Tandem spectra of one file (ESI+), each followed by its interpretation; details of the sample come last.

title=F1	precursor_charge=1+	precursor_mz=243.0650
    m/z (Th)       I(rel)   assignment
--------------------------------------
     121.029           13    C7H5O2+
     141.069           10     C11H9+
     146.060            4
     147.044            3
     147.083            5
     149.023           58    C8H5O3+
     150.023            5
     169.065           19    C12H9O+
     170.068            3
     173.062            4
     187.076            5  C12H11O2+
     197.060           19   C13H9O2+
     215.071          100  C13H11O3+
     216.071            9
ID: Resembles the [M]+ spectrum of Pelargonidin (Oc1ccc(-c2[o+]c3cc(O)cc(O)c3cc2O)cc1, m/z 271.0601); the precursor differs by -CO. That gives C14H11O4+. The formula is firmer than the structure. Elutes at 233 s.

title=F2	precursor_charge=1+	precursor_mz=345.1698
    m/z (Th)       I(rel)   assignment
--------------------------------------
      86.097            5
     121.065            3
     128.063            4
     131.048            9
     133.103            4
     137.060           61    C8H9O2+
     138.063            5
     143.086            6    C11H11+
     151.075           30   C9H11O2+
     159.114            5
     163.076           33  C10H11O2+
     175.076            5  C11H11O2+
     177.092          100  C11H13O2+
     178.095            8
     195.102           18  C11H15O3+
     297.113            6  C18H17O4+
     299.121            7
     311.126            5  C19H19O4+
ID: C20H25O5+; most likely C20H24O5 as [M+H]+. No structure assigned. Elutes at 244 s.

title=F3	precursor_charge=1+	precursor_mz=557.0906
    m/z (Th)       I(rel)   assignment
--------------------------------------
     137.059            7    C8H9O2+
     151.039           21    C8H7O3+
     179.066            6
     271.042           21 C9H12NaO8+
     285.078           10
     287.055           53  C15H11O6+
     288.063           11 C15H12O6+•
     308.030           23 C15H9NaO6+•
     309.034           33
     310.041            9
     345.136            6
     361.025           16
     379.030           15 C16H11O11+
     471.089           12 C21H20NaO11+
     505.072            8
     513.100           33 C23H22NaO12+
     514.104            6
     557.092          100 C24H22NaO14+ precursor
ID: C24H22NaO14+; most likely C24H22O14 as [M+Na]+. No structure assigned. Class: Flavonoids. Elutes at 250 s.
Candidates for C24H22O14 [M+Na]+, with the chance of each: UNII-Y21Y84KXUM, O=C(O)CC(=O)OCC1OC(Oc2c(-c3ccc(O)cc3)oc3cc(O)cc(O)c3c2=O)C(O)C(O)C1O 0.14; Luteolin 7-O-(6''-malonylglucoside), O=C(O)CC(=O)OCC1OC(Oc2cc(O)c3c(=O)cc(-c4ccc(O)c(O)c4)oc3c2)C(O)C(O)C1O 0.05; O=C(O)CC(=O)OC1C(CO)OC(Oc2c(-c3ccc(O)cc3)oc3cc(O)cc(O)c3c2=O)C(O)C1O 0.04; O=C(O)CC(=O)OCC1OC(Oc2cc3c(O)cc(=O)cc-3oc2-c2ccc(O)c(O)c2)C(O)C(O)C1O 0.03; something else 0.74

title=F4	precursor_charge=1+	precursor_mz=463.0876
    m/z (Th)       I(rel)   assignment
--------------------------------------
     113.024            3
     163.039           12    C9H7O3+
     199.074            2
     287.055          100  C15H11O6+
     288.058           17
     289.061            2
     303.050            3
ID: Ion formula C21H19O12+; adduct and structure open. Class: Flavonoids. Elutes at 244 s.
Candidates, with the chance of each: O=C(O)C1OC(Oc2cc3c(O)cc(O)cc3[o+]c2-c2ccc(O)c(O)c2)C(O)C(O)C1O as [M]+ 0.10; O=C(O)C1OC(Oc2cc(O)c3cc(O)c(-c4ccc(O)c(O)c4)[o+]c3c2)C(O)C(O)C1O as [M]+ 0.05; Luteolin 7-glucuronide, O=C(O)C1OC(Oc2cc(O)c3c(=O)cc(-c4ccc(O)c(O)c4)oc3c2)C(O)C(O)C1O as [M+H]+ 0.04; something else 0.81

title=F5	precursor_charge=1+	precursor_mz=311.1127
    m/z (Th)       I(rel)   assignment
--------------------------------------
     103.054           10      C8H7+
     131.049          100     C9H7O+
     132.052            8
     149.059           31    C9H9O2+
     150.063            3
ID: C15H19O7+; most likely C15H18O7 as [M+H]+. No structure assigned. Elutes at 226 s.
Candidates for C15H18O7 [M+H]+, with the chance of each: 1-O-trans-cinnamoyl-beta-D-glucopyranose, O=C(C=Cc1ccccc1)OC1OC(CO)C(O)C(O)C1O 0.27; t-Cinnamoyl glucose, O=C(C=Cc1ccccc1)OCC1OC(O)C(O)C(O)C1O 0.05; something else 0.68

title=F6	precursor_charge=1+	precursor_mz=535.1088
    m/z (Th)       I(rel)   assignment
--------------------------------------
      85.030            5
     119.085           10     C9H11+
     123.117            5     C9H15+
     127.039            8    C6H7O3+
     133.101            8    C10H13+
     135.117           33    C10H15+
     136.119            5
     143.107            6   C8H15O2+
     145.051            4
     147.116            7    C11H15+
     149.132            5
     159.027            6
     161.134            5
     203.179           25
     221.189           25
     222.195            5
     287.056          100  C15H11O6+
     288.056           16
ID: Ion formula C24H23O14+; adduct and structure open. Elutes at 255 s.

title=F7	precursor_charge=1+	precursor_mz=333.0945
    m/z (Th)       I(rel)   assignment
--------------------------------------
     129.070           17     C10H9+
     137.060          100    C8H9O2+
     149.060           27    C9H9O2+
     151.075           49   C9H11O2+
     163.075           58  C10H11O2+
     193.065           18    C14H9O+
     195.080           30   C14H11O+
     221.060           21
     221.094           23 C14H14NaO+
     225.090           26
     227.107           39
     253.087           53
     253.122           39
     255.102           32
     267.103           17
     269.081           23
     272.104           19
     285.111           24
ID: C15H18NaO7+; most likely C15H18O7 as [M+Na]+. No structure assigned. Another ion of the same compound would help confirm this. Elutes at 228 s.

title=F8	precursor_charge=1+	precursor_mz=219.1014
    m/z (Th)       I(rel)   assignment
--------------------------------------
     115.053           20
     128.062           25    C10H8+•
     129.070           52     C10H9+
     130.074           14
     131.049           24     C9H7O+
     131.086           23    C10H11+
     141.071           47
     144.057           17   C10H8O+•
     145.064           20    C10H9O+
     146.072           15  C10H10O+•
     157.065           22    C11H9O+
     158.072           42  C11H10O+•
     173.060           16   C11H9O2+
     174.068          100 C11H10O2+•
     175.073           19
     186.068           18 C12H10O2+•
     189.090           19  C12H13O2+
     201.092           19
ID: Ion formula C13H15O3+; adduct and structure open. Elutes at 222 s.

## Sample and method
Source given for the study: food metagenome
MS platform: maXis
Material: food
Method: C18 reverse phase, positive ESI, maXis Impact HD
Title: GFOP - Food - Plate1-26;28
